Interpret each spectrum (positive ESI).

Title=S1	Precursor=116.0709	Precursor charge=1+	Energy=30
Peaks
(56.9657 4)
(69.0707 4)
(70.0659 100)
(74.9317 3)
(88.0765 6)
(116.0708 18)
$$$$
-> C5H9NO2, seen as [M+H]+; assigned to Proline, O=C(O)C1CCCN1. Class: Carboxylic acids and derivatives. Estimated probability 0.90. Retention time: 1.2 min.
Fragment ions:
116.0708 C5H10NO2+ precursor
88.0765 C4H10NO+ (CO lost)
70.0659 C4H8N+ pyrrolinium (proline/pyrrolidine immonium)
Possible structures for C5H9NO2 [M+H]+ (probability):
Proline, O=C(O)C1CCCN1 0.90
other 0.10

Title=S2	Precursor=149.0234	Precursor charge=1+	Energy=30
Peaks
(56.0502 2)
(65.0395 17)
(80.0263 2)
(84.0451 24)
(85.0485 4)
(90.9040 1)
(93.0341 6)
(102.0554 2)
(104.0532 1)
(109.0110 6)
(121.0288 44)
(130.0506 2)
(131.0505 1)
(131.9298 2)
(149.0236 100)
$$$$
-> Composition C8H5O3+; not identified further. May be an in-source fragment. Estimated probability 1.00. Retention time: 0.9 min.
Fragment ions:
149.0236 C8H5O3+ precursor
121.0288 C7H5O2+ (CO lost)
93.0341 C6H5O+ (C2O2 lost)
65.0395 C5H5+ (C3O3 lost)

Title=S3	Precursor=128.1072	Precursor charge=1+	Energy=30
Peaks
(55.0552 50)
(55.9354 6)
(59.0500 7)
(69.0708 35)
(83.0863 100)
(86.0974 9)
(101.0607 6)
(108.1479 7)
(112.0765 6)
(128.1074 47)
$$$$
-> Composition C7H14NO+; not identified further. Estimated probability 1.00. Retention time: 0.9 min.
Fragment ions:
128.1074 C7H14NO+ precursor
112.0765 C6H10NO+ (CH4 lost)
86.0974 C5H12N+ (C2H2O lost)
83.0863 C6H11+ (CH3NO lost)
69.0708 C5H9+ (C2H5NO lost)
59.0500 C3H7O+ (C4H7N lost)
55.0552 C4H7+ (C3H7NO lost)

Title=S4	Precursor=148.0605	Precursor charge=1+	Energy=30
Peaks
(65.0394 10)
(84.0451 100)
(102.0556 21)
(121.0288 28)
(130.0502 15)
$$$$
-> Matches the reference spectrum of glutamic acid. Formula C5H9NO4, ion [M+H]+, structure C(CC(=O)O)C(N)C(=O)O. Class: Organic acids and derivatives > Carboxylic acids and derivatives. Retention time: 1.0 min.
Fragment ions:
130.0502 C5H8NO3+ (H2O lost)
102.0556 C4H8NO2+ (CH2O2 lost)
84.0451 C4H6NO+ (CH2O2 + H2O lost)

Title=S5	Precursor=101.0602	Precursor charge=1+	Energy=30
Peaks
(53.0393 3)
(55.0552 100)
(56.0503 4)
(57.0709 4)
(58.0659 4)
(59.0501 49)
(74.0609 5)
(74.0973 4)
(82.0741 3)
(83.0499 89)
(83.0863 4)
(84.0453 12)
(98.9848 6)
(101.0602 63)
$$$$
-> Ion C5H9O2+, likely [M+H]+ of C5H8O2; structure open. Estimated probability 0.97. Retention time: 0.8 min.
Fragment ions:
101.0602 C5H9O2+ precursor
83.0499 C5H7O+ (H2O lost)
59.0501 C3H7O+ (C2H2O lost)
57.0709 C4H9+ (CO2 lost)
55.0552 C4H7+ (CH2O2 lost)
Possible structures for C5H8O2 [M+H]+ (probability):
Acetylacetone, CC(=O)CC(C)=O 0.35
4-Oxopentanal, CC(=O)CCC=O 0.10
Glutaraldehyde, O=CCCCC=O 0.09
other 0.46

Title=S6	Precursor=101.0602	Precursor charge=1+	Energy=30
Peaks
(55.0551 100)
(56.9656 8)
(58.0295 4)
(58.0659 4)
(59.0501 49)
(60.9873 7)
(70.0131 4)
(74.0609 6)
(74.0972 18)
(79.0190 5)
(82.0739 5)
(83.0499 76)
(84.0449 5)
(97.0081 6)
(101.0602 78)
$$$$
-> Ion C5H9O2+, likely [M+H]+ of C5H8O2; structure open. Estimated probability 0.98. Retention time: 0.9 min.
Fragment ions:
101.0602 C5H9O2+ precursor
83.0499 C5H7O+ (H2O lost)
59.0501 C3H7O+ (C2H2O lost)
55.0551 C4H7+ (CH2O2 lost)
Possible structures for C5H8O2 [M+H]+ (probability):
Acetylacetone, CC(=O)CC(C)=O 0.35
4-Oxopentanal, CC(=O)CCC=O 0.10
Glutaraldehyde, O=CCCCC=O 0.09
other 0.46

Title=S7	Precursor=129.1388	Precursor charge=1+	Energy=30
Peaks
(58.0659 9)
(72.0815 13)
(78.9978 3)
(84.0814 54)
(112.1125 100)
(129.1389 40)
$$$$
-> Composition C7H17N2+; not identified further. Class: Organonitrogen compounds. May be an in-source fragment. Estimated probability 1.00. Retention time: 0.7 min.
Fragment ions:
129.1389 C7H17N2+ precursor
112.1125 C7H14N+ (NH3 lost)
84.0814 C5H10N+ (C2H7N lost)
72.0815 C4H10N+ (C3H7N lost)
58.0659 C3H8N+ (C4H9N lost)

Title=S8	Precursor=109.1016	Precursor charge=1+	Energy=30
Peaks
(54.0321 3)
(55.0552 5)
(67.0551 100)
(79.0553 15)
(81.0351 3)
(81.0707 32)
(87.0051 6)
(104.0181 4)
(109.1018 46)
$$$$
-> Composition C8H13+; not identified further. Estimated probability 1.00. Retention time: 0.8 min.
Fragment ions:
109.1018 C8H13+ precursor
81.0707 C6H9+ (C2H4 lost)
79.0553 C6H7+ (C2H6 lost)
67.0551 C5H7+ (C3H6 lost)
55.0552 C4H7+ (C4H6 lost)

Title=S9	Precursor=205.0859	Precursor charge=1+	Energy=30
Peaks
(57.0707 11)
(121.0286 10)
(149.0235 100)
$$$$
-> Composition C12H13O3+; not identified further. Class: Benzene and substituted derivatives. Estimated probability 1.00. Retention time: 0.3 min.
Fragment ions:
149.0235 C8H5O3+ (C4H8 lost)
121.0286 C7H5O2+ (C5H8O lost)
57.0707 C4H9+

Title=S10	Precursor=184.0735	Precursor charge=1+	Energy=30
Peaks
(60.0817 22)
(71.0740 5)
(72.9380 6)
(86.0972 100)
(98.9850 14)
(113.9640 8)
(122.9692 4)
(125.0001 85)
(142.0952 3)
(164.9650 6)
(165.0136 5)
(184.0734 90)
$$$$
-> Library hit: Phosphocholine; C5H15NO4P; [M]+; C[N+](C)(C)CCOP(=O)(O)O. Belongs to Organonitrogen compounds. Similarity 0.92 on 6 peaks. Retention time: 1.1 min.
Fragment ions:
184.0734 C5H15NO4P+ precursor
125.0001 C2H6O4P+ (C3H9N lost)
98.9850 H4O4P+ (C5H11N lost)
86.0972 C5H12N+ (H3PO4 lost)
60.0817 C3H10N+ protonated trimethylamine

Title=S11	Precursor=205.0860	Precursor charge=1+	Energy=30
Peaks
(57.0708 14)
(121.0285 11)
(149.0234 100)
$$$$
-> Composition C12H13O3+; not identified further. Class: Benzene and substituted derivatives. Estimated probability 1.00. Retention time: 2.4 min.
Fragment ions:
149.0234 C8H5O3+ (C4H8 lost)
121.0285 C7H5O2+ (C5H8O lost)
57.0708 C4H9+

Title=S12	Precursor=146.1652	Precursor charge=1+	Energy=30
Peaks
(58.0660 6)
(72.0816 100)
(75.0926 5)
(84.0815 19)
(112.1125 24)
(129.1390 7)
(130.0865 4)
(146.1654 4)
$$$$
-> Level 2: spermidine | C7H19N3 | [M+H]+ | NCCCNCCCCN. (Organonitrogen compounds). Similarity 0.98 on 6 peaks. Retention time: 0.7 min.
Fragment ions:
146.1654 C7H20N3+ precursor
129.1390 C7H17N2+ (NH3 lost)
75.0926 C3H11N2+ (C4H9N lost)
72.0816 C4H10N+ (*CCCCN)
58.0660 C3H8N+ (C4H12N2 lost)

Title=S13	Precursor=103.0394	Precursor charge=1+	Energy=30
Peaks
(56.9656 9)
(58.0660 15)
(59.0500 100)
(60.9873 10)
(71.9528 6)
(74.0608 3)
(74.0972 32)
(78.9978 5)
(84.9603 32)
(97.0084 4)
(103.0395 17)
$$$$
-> Composition C4H7O3+; not identified further. May be an in-source fragment. Estimated probability 0.92. Retention time: 1.2 min.
Fragment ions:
103.0395 C4H7O3+ precursor
59.0500 C3H7O+ (CO2 lost)

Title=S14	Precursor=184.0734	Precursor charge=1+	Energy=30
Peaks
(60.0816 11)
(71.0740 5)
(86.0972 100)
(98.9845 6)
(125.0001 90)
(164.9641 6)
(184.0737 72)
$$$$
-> C5H15NO4P, seen as [M]+. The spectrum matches Phosphocholine, C[N+](C)(C)CCOP(=O)(O)O (MSI level 2). No standard was run, so an isomer is possible. Belongs to Organic nitrogen compounds > Organonitrogen compounds. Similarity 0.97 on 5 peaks. Retention time: 1.0 min.
Fragment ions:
184.0737 C5H15NO4P+ precursor
125.0001 C2H6O4P+ (C3H9N lost)
98.9845 H4O4P+ (C5H11N lost)
86.0972 C5H12N+ (H3PO4 lost)
60.0816 C3H10N+ protonated trimethylamine

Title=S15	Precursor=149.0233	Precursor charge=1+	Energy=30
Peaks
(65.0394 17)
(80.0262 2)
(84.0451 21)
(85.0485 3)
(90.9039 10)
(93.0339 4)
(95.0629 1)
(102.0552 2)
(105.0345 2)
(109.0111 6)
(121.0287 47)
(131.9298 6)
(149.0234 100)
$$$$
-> Composition C8H5O3+; not identified further. May be an in-source fragment. Estimated probability 1.00. Retention time: 1.0 min.
Fragment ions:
149.0234 C8H5O3+ precursor
121.0287 C7H5O2+ (CO lost)
93.0339 C6H5O+ (C2O2 lost)
65.0394 C5H5+ (C3O3 lost)

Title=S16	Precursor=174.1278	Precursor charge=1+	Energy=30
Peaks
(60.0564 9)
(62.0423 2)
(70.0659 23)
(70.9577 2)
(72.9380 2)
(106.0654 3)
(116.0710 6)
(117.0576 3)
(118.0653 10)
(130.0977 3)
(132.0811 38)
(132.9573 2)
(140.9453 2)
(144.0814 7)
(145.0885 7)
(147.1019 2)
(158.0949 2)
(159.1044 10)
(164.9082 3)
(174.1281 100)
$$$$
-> Composition C12H16N+; not identified further. Estimated probability 0.99. Retention time: 0.7 min.
Fragment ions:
174.1281 C12H16N+ precursor
159.1044 C11H13N+•
145.0885 C10H11N+•
144.0814 C10H10N+ (C2H6 lost)
132.0811 C9H10N+ (C3H6 lost)
118.0653 C8H8N+ (C4H8 lost)
106.0654 C7H8N+ (C5H8 lost)
70.0659 C4H8N+
Possible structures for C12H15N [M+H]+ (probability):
2,2,4-Trimethyl-1,2-dihydroquinoline, CC1=CC(C)(C)Nc2ccccc21 0.33
other 0.67

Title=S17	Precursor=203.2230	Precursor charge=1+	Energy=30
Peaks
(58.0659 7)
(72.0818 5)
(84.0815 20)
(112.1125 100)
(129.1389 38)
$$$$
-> Neutral formula C10H26N4 ([M+H]+); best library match Spermine, SMILES NCCCNCCCCNCCCN. Class: Organic nitrogen compounds / Organonitrogen compounds. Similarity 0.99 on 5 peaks. Retention time: 0.6 min.
Fragment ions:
129.1389 C7H17N2+ (*CCCCNCCCN)
84.0815 C5H10N+
72.0818 C4H10N+
58.0659 C3H8N+

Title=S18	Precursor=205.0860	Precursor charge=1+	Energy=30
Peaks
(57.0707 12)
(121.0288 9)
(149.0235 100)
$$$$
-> Composition C12H13O3+; not identified further. Class: Benzene and substituted derivatives. Estimated probability 1.00. Retention time: 1.2 min.
Fragment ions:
149.0235 C8H5O3+ (C4H8 lost)
121.0288 C7H5O2+ (C5H8O lost)
57.0707 C4H9+

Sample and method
Sample origin: Homo sapiens
Mass spectrometer: Thermo Q Exactive Orbitrap
Sample metadata: method: positive mode, reversed phase; material: cultured cells; time: 24 h; strain: T24 bladder cancer cell line; sample source: T24 cells; chromatography: Reversed phase; Acquity UPLC HSS T3 (150 x 2.1mm,1.8um)
Dataset: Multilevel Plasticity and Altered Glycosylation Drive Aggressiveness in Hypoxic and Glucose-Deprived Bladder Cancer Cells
